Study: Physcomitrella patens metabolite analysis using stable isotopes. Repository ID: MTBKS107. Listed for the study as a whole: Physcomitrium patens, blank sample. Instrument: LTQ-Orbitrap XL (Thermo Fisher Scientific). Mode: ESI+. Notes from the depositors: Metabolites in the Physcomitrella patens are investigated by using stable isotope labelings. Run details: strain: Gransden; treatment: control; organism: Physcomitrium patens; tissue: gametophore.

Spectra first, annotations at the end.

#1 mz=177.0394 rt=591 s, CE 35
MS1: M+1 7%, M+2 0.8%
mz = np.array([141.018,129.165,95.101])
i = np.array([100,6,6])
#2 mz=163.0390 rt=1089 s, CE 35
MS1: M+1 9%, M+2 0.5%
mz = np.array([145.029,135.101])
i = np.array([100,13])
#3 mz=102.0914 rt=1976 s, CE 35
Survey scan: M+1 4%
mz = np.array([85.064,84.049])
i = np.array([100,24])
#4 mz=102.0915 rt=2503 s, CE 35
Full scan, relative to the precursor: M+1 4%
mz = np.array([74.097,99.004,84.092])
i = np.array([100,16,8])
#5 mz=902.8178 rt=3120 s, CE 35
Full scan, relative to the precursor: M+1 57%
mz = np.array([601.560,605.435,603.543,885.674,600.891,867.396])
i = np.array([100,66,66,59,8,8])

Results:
1 (177.0394): Ion formula C6H9O6+; adduct and structure open.
2 (163.0390): Ion formula C9H7O3+; adduct and structure open. (p = 0.95)
3 (102.0914): Ion formula C5H12NO+; adduct and structure open.
4 (102.0915): Ion formula C5H12NO+; adduct and structure open. (p = 1.00)
5 (902.8178): Ion formula C57H108NO6+; adduct and structure open. (p = 0.95)
